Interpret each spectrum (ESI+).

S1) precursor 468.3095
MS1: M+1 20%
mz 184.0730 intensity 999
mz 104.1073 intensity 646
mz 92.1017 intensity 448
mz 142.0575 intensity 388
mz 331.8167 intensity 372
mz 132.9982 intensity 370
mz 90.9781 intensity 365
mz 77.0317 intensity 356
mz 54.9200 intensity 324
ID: LPC 14:0, C22H46NO7P, [M+H]+; lysophosphatidylcholine by its class-specific fragments. tR 1.4 min. Energy setting: 30.
Annotated peaks: 184.0730 C5H15NO4P+; 104.1073 C5H14NO+

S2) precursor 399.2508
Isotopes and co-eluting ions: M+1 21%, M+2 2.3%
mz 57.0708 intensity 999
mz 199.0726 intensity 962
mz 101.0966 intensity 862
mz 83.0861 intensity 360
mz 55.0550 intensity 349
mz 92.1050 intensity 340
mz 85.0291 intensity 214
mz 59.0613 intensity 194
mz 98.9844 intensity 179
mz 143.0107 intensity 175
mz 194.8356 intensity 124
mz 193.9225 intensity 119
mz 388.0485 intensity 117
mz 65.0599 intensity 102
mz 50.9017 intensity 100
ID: Best structure, with high confidence: Tri(butoxyethyl)phosphate, CCCCOCCOP(=O)(OCCOCCCC)OCCOCCCC (C18H39O7P, [M+H]+). tR 1.4 min. Energy setting: 30.
Ranked candidates for C18H39O7P [M+H]+: Tri(butoxyethyl)phosphate, CCCCOCCOP(=O)(OCCOCCCC)OCCOCCCC (92%); not listed (8%)
Annotated peaks: 143.0107 C2H8O5P+; 101.0966 C6H13O+ (piece *CCOCCCC); 98.9844 H4O4P+; 85.0291 C4H5O2+; 83.0861 C6H11+; 57.0708 C4H9+ (piece *CCCC); 55.0550 C4H7+

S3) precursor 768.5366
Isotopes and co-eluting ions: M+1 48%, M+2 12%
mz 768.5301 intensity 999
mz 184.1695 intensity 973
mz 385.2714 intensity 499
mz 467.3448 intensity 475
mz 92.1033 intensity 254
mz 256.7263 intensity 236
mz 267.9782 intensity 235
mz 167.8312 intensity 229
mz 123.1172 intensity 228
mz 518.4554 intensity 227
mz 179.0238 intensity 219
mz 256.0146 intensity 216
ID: Unassigned. tR 0.9 min. Energy setting: 30.

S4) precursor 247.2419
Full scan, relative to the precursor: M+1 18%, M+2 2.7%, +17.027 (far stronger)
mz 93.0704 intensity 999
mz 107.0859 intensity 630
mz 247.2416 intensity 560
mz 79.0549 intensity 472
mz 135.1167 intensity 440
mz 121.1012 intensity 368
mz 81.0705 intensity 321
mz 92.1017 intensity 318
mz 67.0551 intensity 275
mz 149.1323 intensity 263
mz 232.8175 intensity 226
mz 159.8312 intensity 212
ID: The ion is C18H31+. tR 1.5 min. Energy setting: 30.
Ranked candidates for C18H32O [M+H-H2O]+: octadeca-7,9,12-trien-6-ol, CCCCCC=CCC=CC=CC(O)CCCCC (9%); octadeca-9,12,15-trien-8-ol, CCC=CCC=CCC=CC(O)CCCCCCC (4%); CCCCCCCCC=CCC=CC=CC(O)CC (in silico) (3%); not listed (84%)
Annotated peaks: 247.2416 C18H31+ precursor; 149.1323 C11H17+ loss of C7H14; 135.1167 C10H15+; 121.1012 C9H13+; 107.0859 C8H11+; 93.0704 C7H9+; 81.0705 C6H9+; 79.0549 C6H7+; 67.0551 C5H7+

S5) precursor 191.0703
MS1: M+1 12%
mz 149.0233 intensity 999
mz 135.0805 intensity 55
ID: The ion is C11H11O3+. tR 1.3 min. Energy setting: 30.
Annotated peaks: 149.0233 C8H5O3+ loss of C3H6; 135.0805 C9H11O+ loss of C2O2

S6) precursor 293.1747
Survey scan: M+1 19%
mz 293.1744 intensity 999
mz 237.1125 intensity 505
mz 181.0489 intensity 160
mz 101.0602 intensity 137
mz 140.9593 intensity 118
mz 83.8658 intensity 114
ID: The ion is C17H25O4+. tR 1.5 min. Energy setting: 30.
Ranked candidates for C17H24O4 [M+H]+: CCC(C)C(=O)c1c(OC)cc2c(c1O)CCC(C)(C)O2 (26%); CC(C)=CCc1c(O)cc(O)c(C(=O)CCC(C)C)c1O (4%); ditert-butyl nona-2,7-diynedioate, CC(C)(C)OC(=O)C#CCCCC#CC(=O)OC(C)(C)C (3%); not listed (67%)
Annotated peaks: 293.1744 C17H25O4+ precursor; 237.1125 C13H17O4+ loss of C4H8; 101.0602 C5H9O2+

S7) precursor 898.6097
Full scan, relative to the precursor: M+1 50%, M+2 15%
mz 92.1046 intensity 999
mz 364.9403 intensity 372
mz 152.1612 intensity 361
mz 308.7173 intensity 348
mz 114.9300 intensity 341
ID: Unknown. tR 1.4 min. Energy setting: 30.

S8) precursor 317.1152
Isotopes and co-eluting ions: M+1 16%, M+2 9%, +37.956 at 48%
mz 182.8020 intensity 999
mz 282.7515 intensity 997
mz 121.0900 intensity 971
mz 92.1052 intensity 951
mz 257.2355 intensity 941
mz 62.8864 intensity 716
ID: Unassigned. tR 1.0 min. Energy setting: 30.

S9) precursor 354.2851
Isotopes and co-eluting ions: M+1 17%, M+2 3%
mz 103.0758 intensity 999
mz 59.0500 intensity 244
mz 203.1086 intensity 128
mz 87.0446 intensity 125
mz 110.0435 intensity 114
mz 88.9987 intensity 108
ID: Ion C17H40NO6+, likely [M+NH4]+ of C17H36O6; structure open. Class: Organooxygen compounds. tR 1.3 min. Energy setting: 30.
Ranked candidates for C17H36O6 [M+NH4]+: CCCCOCCOCCOCOCCOCCOCCCC (27%); not listed (73%)
Annotated peaks: 103.0758 C5H11O2+; 87.0446 C4H7O2+; 59.0500 C3H7O+

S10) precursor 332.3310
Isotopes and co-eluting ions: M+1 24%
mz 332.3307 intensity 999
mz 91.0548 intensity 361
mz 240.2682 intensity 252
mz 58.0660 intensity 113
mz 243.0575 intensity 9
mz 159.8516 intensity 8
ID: Benzyl-dimethyl-tetradecylammonium, CCCCCCCCCCCCCC[N+](C)(C)Cc1ccccc1 or a close isomer (C23H42N, [M]+). Class: Benzene and substituted derivatives. tR 1.5 min. Energy setting: 30.
Ranked candidates for C23H42N [M]+: Benzyl-dimethyl-tetradecylammonium, CCCCCCCCCCCCCC[N+](C)(C)Cc1ccccc1 (97%); not listed (3%)
Annotated peaks: 332.3307 C23H42N+ precursor; 91.0548 C7H7+; 58.0660 C3H8N+

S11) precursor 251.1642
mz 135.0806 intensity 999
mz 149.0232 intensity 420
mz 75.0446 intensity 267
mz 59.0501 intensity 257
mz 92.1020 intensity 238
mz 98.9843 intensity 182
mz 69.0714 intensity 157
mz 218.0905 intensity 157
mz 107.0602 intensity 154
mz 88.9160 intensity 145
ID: The ion is C15H23O3+. tR 1.3 min. Energy setting: 30.
Ranked candidates for C15H22O3 [M+H]+: Gemfibrozil, Cc1ccc(C)c(OCCCC(C)(C)C(=O)O)c1 (15%); not listed (85%)
Annotated peaks: 135.0806 C9H11O+; 75.0446 C3H7O2+; 59.0501 C3H7O+

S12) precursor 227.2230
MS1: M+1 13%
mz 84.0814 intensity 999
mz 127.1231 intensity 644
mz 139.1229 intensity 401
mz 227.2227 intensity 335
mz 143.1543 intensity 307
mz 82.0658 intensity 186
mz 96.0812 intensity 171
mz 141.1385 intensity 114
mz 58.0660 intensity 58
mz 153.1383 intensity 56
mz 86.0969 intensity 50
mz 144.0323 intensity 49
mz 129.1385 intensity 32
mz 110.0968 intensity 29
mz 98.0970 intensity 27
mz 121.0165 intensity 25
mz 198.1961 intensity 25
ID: Ion C12H27N4+, likely [M+H]+ of C12H26N4; structure open. tR 1.5 min. Energy setting: 30.
Ranked candidates for C12H26N4 [M+H]+: 1,5,9,13-tetrazacyclohexadec-13-ene, C1=NCCCNCCCNCCCNCC1 (28%); 2-[4-(1,3-diazinan-2-yl)butyl]-1,3-diazinane, C1CNC(CCCCC2NCCCN2)NC1 (6%); 1,4,8,11-tetrazabicyclo[6.6.2]hexadecane, C1CNCCN2CCCNCCN(C1)CC2 (5%); 1-[4-(1,3-diazinan-2-yl)butyl]-1,3-diazinane, C1CNC(CCCCN2CCCNC2)NC1 (3%); not listed (58%)
Annotated peaks: 227.2227 C12H27N4+ precursor; 153.1383 C9H17N2+ loss of C3H10N2; 143.1543 C8H19N2+ loss of C4H8N2; 141.1385 C8H17N2+ loss of C4H10N2; 139.1229 C8H15N2+ loss of C4H12N2; 127.1231 C7H15N2+; 96.0812 C6H10N+; 86.0969 C5H12N+; 84.0814 C5H10N+; 82.0658 C5H8N+; 58.0660 C3H8N+

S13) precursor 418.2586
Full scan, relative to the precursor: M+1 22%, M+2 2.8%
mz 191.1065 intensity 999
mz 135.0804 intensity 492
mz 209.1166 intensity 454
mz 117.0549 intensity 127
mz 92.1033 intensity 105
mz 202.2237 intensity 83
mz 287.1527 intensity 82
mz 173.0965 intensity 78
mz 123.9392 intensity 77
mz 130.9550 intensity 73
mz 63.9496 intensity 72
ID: Ion C24H36NO5+, likely [M+NH4]+ of C24H32O5; structure open. Class: Benzene and substituted derivatives. tR 1.2 min. Energy setting: 30.
Ranked candidates for C24H32O5 [M+NH4]+: CCCOCC(O)COc1ccc(C(C)(C)c2ccc(OCC3CO3)cc2)cc1 (27%); CC(C)OCC(O)COc1ccc(C(C)(C)c2ccc(OCC3CO3)cc2)cc1 (in silico) (16%); not listed (57%)
Annotated peaks: 191.1065 C12H15O2+; 173.0965 C12H13O+; 135.0804 C9H11O+; 117.0549 C5H9O3+

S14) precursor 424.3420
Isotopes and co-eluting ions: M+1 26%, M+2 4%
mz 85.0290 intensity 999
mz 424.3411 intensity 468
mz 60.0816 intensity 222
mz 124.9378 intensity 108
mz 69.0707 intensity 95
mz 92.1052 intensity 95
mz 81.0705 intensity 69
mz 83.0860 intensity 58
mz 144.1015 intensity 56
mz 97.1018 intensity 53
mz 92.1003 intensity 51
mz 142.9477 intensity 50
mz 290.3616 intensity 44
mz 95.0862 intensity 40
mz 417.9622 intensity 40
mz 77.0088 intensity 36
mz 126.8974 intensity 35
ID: The ion is C25H46NO4+. Class: Fatty Acyls. tR 1.5 min. Energy setting: 30.
Annotated peaks: 424.3411 C25H46NO4+ precursor; 144.1015 C7H14NO2+; 97.1018 C7H13+; 85.0290 C4H5O2+; 83.0860 C6H11+; 81.0705 C6H9+; 69.0707 C5H9+; 60.0816 C3H10N+

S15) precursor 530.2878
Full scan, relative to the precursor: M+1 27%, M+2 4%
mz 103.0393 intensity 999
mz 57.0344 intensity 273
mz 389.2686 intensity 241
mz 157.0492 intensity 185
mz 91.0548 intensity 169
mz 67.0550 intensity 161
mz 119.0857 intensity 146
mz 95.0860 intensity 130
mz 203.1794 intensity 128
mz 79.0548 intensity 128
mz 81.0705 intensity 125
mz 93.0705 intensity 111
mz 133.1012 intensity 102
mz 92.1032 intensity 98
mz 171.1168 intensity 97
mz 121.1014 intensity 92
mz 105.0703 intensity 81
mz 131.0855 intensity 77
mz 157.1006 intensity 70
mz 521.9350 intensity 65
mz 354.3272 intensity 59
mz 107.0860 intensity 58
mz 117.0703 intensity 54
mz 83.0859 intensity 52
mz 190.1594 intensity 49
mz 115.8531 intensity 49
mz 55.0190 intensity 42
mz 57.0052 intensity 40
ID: The ion is C26H45NO8P+. Class: Glycerophospholipids. tR 1.6 min. Energy setting: 30.
Annotated peaks: 203.1794 C15H23+; 190.1594 C13H20N+; 171.1168 C13H15+; 157.0492 C7H9O4+; 133.1012 C10H13+; 131.0855 C10H11+; 121.1014 C9H13+; 119.0857 C9H11+; 117.0703 C9H9+; 107.0860 C8H11+; 105.0703 C8H9+; 103.0393 C4H7O3+; 95.0860 C7H11+; 93.0705 C7H9+; 91.0548 C7H7+; 83.0859 C6H11+; 81.0705 C6H9+; 79.0548 C6H7+; 67.0550 C5H7+; 57.0344 C3H5O+; 55.0190 C3H3O+

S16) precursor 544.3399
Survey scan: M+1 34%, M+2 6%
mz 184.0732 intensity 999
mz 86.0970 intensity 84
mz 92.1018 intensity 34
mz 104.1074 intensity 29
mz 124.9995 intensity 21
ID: Fragments are those of a lysophosphatidylcholine. Mass fits LPC 20:4, C28H50NO7P, as [M+H]+. tR 1.5 min. Energy setting: 30.
Annotated peaks: 184.0732 C5H15NO4P+; 86.0970 C5H12N+

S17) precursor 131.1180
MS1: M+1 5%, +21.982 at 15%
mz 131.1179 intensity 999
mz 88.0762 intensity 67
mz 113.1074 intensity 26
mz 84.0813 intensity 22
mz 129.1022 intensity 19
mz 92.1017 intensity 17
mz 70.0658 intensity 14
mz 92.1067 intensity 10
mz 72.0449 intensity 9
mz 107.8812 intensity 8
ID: The ion is C6H15N2O+. Class: Diazinanes. May be an in-source fragment. tR 1.1 min. Energy setting: 30.
Annotated peaks: 131.1179 C6H15N2O+ precursor; 113.1074 C6H13N2+ loss of H2O; 88.0762 C4H10NO+ loss of C2H5N; 84.0813 C5H10N+ loss of CH5NO; 72.0449 C3H6NO+ loss of C3H9N; 70.0658 C4H8N+ loss of C2H7NO

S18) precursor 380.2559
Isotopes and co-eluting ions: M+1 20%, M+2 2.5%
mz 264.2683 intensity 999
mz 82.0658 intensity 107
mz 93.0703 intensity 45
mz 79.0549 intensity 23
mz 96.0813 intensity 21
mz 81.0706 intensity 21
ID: Lipid SPBP 18:1;O2 (C18H38NO5P, [M+H]+), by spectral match. tR 1.5 min. Energy setting: 30.
Annotated peaks: 96.0813 C6H10N+; 93.0703 C7H9+; 82.0658 C5H8N+; 81.0706 C6H9+; 79.0549 C6H7+

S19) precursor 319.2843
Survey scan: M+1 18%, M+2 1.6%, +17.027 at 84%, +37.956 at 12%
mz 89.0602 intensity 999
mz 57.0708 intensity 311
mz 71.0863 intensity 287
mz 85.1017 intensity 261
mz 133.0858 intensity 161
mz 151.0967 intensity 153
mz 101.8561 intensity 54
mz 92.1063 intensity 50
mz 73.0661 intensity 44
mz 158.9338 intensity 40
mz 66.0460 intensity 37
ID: Level 2: Triethylene Glycol Monododecyl Ether | C18H38O4 | [M+H]+ | CCCCCCCCCCCCOCCOCCOCCO Branching and double-bond position are not determined by this spectrum. tR 1.2 min. Energy setting: 30.
Annotated peaks: 151.0967 C6H15O4+; 85.1017 C6H13+; 71.0863 C5H11+; 57.0708 C4H9+

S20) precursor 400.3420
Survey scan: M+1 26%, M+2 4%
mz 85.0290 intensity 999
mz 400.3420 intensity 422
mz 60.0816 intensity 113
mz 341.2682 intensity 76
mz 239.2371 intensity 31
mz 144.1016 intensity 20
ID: The ion is C23H46NO4+. Class: Fatty Acyls. tR 1.6 min. Energy setting: 30.
Annotated peaks: 400.3420 C23H46NO4+ precursor; 85.0290 C4H5O2+; 60.0816 C3H10N+

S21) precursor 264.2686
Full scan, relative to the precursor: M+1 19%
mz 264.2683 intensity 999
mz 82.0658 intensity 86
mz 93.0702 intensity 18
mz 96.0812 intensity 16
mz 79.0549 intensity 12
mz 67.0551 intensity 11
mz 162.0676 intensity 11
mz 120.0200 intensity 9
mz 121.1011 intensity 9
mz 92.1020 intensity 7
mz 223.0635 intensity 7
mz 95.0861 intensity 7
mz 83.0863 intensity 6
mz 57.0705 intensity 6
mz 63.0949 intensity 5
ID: The ion is C18H34N+. tR 1.4 min. Energy setting: 30.
Annotated peaks: 264.2683 C18H34N+ precursor; 121.1011 C9H13+; 96.0812 C6H10N+; 95.0861 C7H11+; 93.0702 C7H9+; 83.0863 C6H11+; 82.0658 C5H8N+; 79.0549 C6H7+; 67.0551 C5H7+; 57.0705 C4H9+

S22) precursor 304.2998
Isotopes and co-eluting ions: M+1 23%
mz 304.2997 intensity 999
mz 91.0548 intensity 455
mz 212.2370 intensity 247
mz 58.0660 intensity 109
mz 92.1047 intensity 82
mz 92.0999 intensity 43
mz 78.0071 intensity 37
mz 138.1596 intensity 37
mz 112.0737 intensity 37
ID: Benzododecinium, CCCCCCCCCCCC[N+](C)(C)Cc1ccccc1 or a close isomer (C21H38N, [M]+). Class: Benzene and substituted derivatives. tR 1.1 min. Energy setting: 30.
Ranked candidates for C21H38N [M]+: Benzododecinium, CCCCCCCCCCCC[N+](C)(C)Cc1ccccc1 (94%); not listed (6%)
Annotated peaks: 304.2997 C21H38N+ precursor; 91.0548 C7H7+; 58.0660 C3H8N+

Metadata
Source: Homo sapiens
Instrument: Thermo Q Exactive Orbitrap
Study design: Human CD34+ derived erythroid cells were CRISPR edited to delete GLUT1 (SLC2A1) or given a non-targeting guide, then differentiated into reticulocytes. Metabolomics and lipidomics were run to find metabolic changes from GLUT1 absence.
Material: cultured CD34+-derived reticulocytes
Method: lipidomics, positive mode
Extract: MeOH:MeCN:H2O (5:3:2)
Data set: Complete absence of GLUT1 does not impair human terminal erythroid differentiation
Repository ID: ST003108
